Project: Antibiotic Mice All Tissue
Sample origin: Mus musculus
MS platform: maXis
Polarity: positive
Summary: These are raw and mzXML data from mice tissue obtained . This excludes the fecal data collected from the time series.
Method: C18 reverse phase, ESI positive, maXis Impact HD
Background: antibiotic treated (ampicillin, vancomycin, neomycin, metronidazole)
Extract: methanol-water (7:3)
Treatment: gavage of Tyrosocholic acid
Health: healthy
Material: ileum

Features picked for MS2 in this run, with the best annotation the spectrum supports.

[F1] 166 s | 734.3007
#1 (129.1020,999) (C6H13N2O+)
#2 (130.1074,145)
#3 (185.0895,96)
#4 (199.0726,52) (C9H7N6+)
#5 (209.0955,70)
#6 (210.0907,60)
#7 (213.0871,387)
#8 (226.1174,828)
#9 (227.0658,57) (C9H11N2O5+)
#10 (227.1242,63)
#11 (241.0786,45)
#12 (244.1280,675)
#13 (245.1334,83)
#14 (246.1266,53)
#15 (265.0796,166) (C16H13N2S+)
#16 (337.1498,189)
#17 (355.1625,242)
#18 (356.1718,46)
#19 (362.1357,550)
#20 (363.1366,108)
#21 (373.1701,262)
#22 (470.2319,46)
#23 (471.2197,48)
#24 (490.2287,145)
#25 (585.2616,82)
#26 (586.2646,52)
#27 (716.2986,60)
#28 (734.3051,609) (C29H48N7O13S+ (precursor))
Assignment: Ion C29H48N7O13S+, likely [M+H]+ of C29H47N7O13S; structure open.

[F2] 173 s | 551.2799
#1 (102.0547,57) (C4H8NO2+)
#2 (120.0810,999) (C8H10N+)
#3 (121.0859,64)
#4 (129.1029,300) (C6H13N2O+)
#5 (130.0834,121)
#6 (136.0638,66)
#7 (147.0763,88) (C5H11N2O3+)
#8 (147.1131,274) (C6H15N2O2+)
#9 (173.1314,50) (C13H17+)
#10 (186.1186,155)
#11 (189.0990,49)
#12 (204.1335,547) (C8H18N3O3+)
#13 (205.1358,66)
#14 (207.1064,53)
#15 (214.0869,72) (C13H12NO2+)
#16 (217.0963,79) (C12H13N2O2+)
#17 (237.1219,49)
#18 (256.1302,103)
#19 (261.1263,307) (C19H17O+)
#20 (262.1221,68) (C18H16NO+)
#21 (274.1194,130) (C14H16N3O3+)
#22 (291.1649,608) (C11H23N4O5+)
#23 (292.1693,78)
#24 (330.1480,53) (C22H20NO2+)
#25 (420.2124,59) (C21H30N3O6+ (C4H9N3O2 lost))
#26 (438.2343,139) (C20H32N5O6+ (C5H7NO2 lost))
#27 (533.2897,53)
#28 (551.2878,184) (C25H39N6O8+ (precursor))
Assignment: Ion C25H39N6O8+, likely [M+H]+ of C25H38N6O8; structure open.
Ranked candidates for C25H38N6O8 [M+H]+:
CC(=O)NC(C)C(=O)NC(Cc1ccccc1)C(=O)NC(CO)C(=O)NCC(=O)NC(CCCCN)C(=O)O (in silico) (0.23)
something else (0.77)

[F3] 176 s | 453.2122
#1 (84.0422,76)
#2 (120.0802,723) (C8H10N+)
#3 (130.0876,117)
#4 (136.0756,147) (C8H10NO+)
#5 (175.0694,75)
#6 (175.1199,174)
#7 (177.1021,999) (C10H13N2O+)
#8 (178.1038,185)
#9 (185.0964,97) (C13H13O+)
#10 (189.0872,89) (C7H13N2O4+)
#11 (191.1209,97)
#12 (198.0565,80)
#13 (205.0972,487) (C11H13N2O2+)
#14 (206.1083,82)
#15 (217.0827,75) (C8H13N2O5+)
#16 (222.1663,92)
#17 (244.0944,72)
#18 (255.1465,395) (C13H21NO4+•)
#19 (256.1445,73) (C15H18N3O+ (C9H11NO4 lost))
#20 (272.1745,140) (C16H22N3O+ (C8H7NO4 lost))
#21 (282.1370,72)
#22 (341.1133,74) (C18H17N2O5+ (C6H12N2 lost))
#23 (343.2091,385)
#24 (348.1915,192) (C18H26N3O4+ (C6H3NO lost))
#25 (365.2254,82)
#26 (409.2402,80)
#27 (451.2176,83)
#28 (451.2534,110)
Assignment: Composition C24H29N4O5+; not identified further.

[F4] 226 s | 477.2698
#1 (84.0805,49) (C5H10N+)
#2 (116.0692,262)
#3 (120.0821,398)
#4 (121.0865,48)
#5 (129.1031,163) (C6H13N2O+)
#6 (143.1167,45)
#7 (147.1137,63)
#8 (187.1435,999) (C9H19N2O2+)
#9 (188.1449,99)
#10 (197.1245,44) (C5H17N4O4+)
#11 (215.1377,643)
#12 (216.1426,85)
#13 (263.1372,699)
#14 (264.1383,51)
#15 (362.2016,82)
Assignment: Ion C24H37N4O6+, likely [M+H]+ of C24H36N4O6; structure open. Class: Polypeptides.
Ranked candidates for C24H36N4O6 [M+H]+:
CCC(C)C(NC(=O)C(N)C(C)O)C(=O)NC(Cc1ccccc1)C(=O)N1CCCC1C(=O)O (in silico) (0.13)
CC(C)CC(NC(=O)C(N)C(C)O)C(=O)NC(Cc1ccccc1)C(=O)N1CCCC1C(=O)O (in silico) (0.08)
something else (0.79)

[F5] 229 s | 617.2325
#1 (145.0272,174)
#2 (177.0542,999) (C10H9O3+)
#3 (178.0576,116)
#4 (265.1527,43)
Assignment: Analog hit: Diferuloyl putrescine | COc1cc(C=CC(=O)NCCCCNC(=O)C=Cc2ccc(O)c(OC)c2)ccc1O | [M+H]+ | delta +176.0321 | +C6H8O6. Formula C30H36N2O12, [M+H]+. The scaffold is a hypothesis.

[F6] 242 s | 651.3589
#1 (116.0708,295) (C5H10NO2+)
#2 (212.1279,119) (C11H18NO3+)
#3 (229.1544,384) (C11H21N2O3+)
#4 (230.1367,149)
#5 (233.1611,219) (C9H21N4O3+)
#6 (246.1091,116) (C9H16N3O5+)
#7 (261.1534,218)
#8 (264.1212,620)
#9 (265.1269,122)
#10 (282.1336,340) (C14H20NO5+)
#11 (311.1744,510) (C19H23N2O2+)
#12 (339.1681,496) (C17H25NO6+•)
#13 (341.1850,726) (C20H25N2O3+)
#14 (342.1892,143)
#15 (349.2110,102) (C19H29N2O4+)
#16 (351.1688,183) (C21H23N2O3+)
#17 (359.1945,999) (C20H27N2O4+)
#18 (360.1972,342)
#19 (369.1795,595) (C21H25N2O4+)
#20 (377.2079,339) (C20H29N2O5+)
#21 (387.1901,593) (C21H27N2O5+)
#22 (388.1898,181)
#23 (405.1988,172) (C16H29N4O8+)
#24 (452.2523,247) (C23H36N2O7+•)
#25 (482.2643,387)
#26 (483.2628,124) (C28H37NO6+•)
#27 (500.2775,211)
#28 (597.3275,107) (C32H45N4O7+ (3 H2O lost))
Assignment: Ion C32H51N4O10+, likely [M+H]+ of C32H50N4O10; structure open.
Ranked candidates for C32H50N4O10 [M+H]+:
CC(C)CC(NC(=O)C(Cc1ccccc1)NCC(=O)C(O)C(O)C(O)CO)C(=O)NC(CC(C)C)C(=O)N1CCCC1C(=O)O (in silico) (0.18)
something else (0.82)

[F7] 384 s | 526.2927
#1 (79.0563,152)
#2 (91.0575,135)
#3 (95.0855,155) (C7H11+)
#4 (98.9853,377)
#5 (105.0702,462) (C8H9+)
#6 (117.0691,237) (C9H9+)
#7 (119.0865,207)
#8 (131.0849,348) (C10H11+)
#9 (142.0250,156) (C6H6O4+•)
#10 (143.0871,244)
#11 (145.1011,257) (C11H13+)
#12 (149.1308,123)
#13 (155.0108,144) (C3H8O5P+)
#14 (157.0995,304)
#15 (171.1176,243) (C13H15+)
#16 (173.1327,159) (C13H17+)
#17 (184.0759,189) (C12H10NO+)
#18 (185.1340,221)
#19 (189.1267,121) (C13H17O+)
#20 (213.1583,129)
#21 (216.0600,209)
#22 (354.2776,415)
#23 (361.2677,133)
#24 (385.2756,999)
#25 (386.2758,328)
#26 (401.2644,152)
#27 (481.2375,394)
#28 (482.2303,195) (C24H37NO7P+ (C3H8 lost))
Assignment: Composition C27H45NO7P+; not identified further.

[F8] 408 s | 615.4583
#1 (97.0311,54)
#2 (124.0877,49)
#3 (159.0780,53) (C9H12NaO+)
#4 (171.1176,84) (C13H15+)
#5 (201.1184,88)
#6 (245.0499,66)
#7 (301.2111,324)
#8 (305.1596,62)
#9 (319.2237,999) (C18H32NaO3+)
#10 (320.2253,153)
#11 (321.2428,150) (C20H33O3+)
#12 (322.2367,57)
#13 (338.2361,51)
#14 (393.2567,56)
#15 (409.1887,57)
#16 (420.3551,58)
#17 (488.3217,56)
#18 (531.2353,61)
Assignment: Composition C36H64NaO6+; not identified further.

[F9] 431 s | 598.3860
#1 (97.1006,54) (C7H13+)
#2 (104.1082,145)
#3 (134.0789,41)
#4 (184.0736,507) (C5H15NO4P+)
#5 (184.1130,44)
#6 (185.0801,44) (C9H13O4+)
#7 (253.1339,53)
#8 (285.1580,50)
#9 (287.1356,44)
#10 (299.1322,87)
#11 (301.1416,63) (C11H26O7P+)
#12 (313.0602,41)
#13 (313.1554,999) (C16H26O4P+)
#14 (314.1577,199)
#15 (315.1558,52) (C12H28O7P+)
#16 (319.2231,105)
#17 (341.3052,95) (C21H41O3+)
#18 (441.2057,41)
#19 (580.3897,45)
Assignment: Level 3: LPC 24:5 | C32H56NO7P | [M+H]+.

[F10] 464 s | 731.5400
#1 (184.0735,106) (C9H12O4+•)
#2 (377.2645,999) (C21H38NaO4+)
#3 (378.2695,227)
Assignment: Composition C42H76NaO8+; not identified further.

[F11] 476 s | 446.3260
#1 (85.0305,76)
#2 (91.0547,51) (C7H7+)
#3 (119.0512,115)
#4 (123.0435,225) (C7H7O2+)
#5 (136.0755,999) (C8H10NO+)
#6 (137.0792,67)
#7 (144.1004,54)
#8 (147.0437,80) (C9H7O2+)
#9 (165.0548,397) (C9H9O3+)
#10 (182.0804,221) (C9H12NO3+)
#11 (183.0770,41)
Assignment: Composition C27H44NO4+; not identified further.

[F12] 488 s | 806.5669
#1 (146.9813,193)
#2 (184.0724,999) (C5H15NO4P+)
#3 (623.5016,98)
#4 (624.5062,43)
#5 (625.5106,40)
#6 (747.4973,63) (C43H72O8P+ (C3H9N lost))
#7 (806.5625,121)
Assignment: Ion C46H81NO8P+, likely [M+H]+ of C46H80NO8P; structure open.
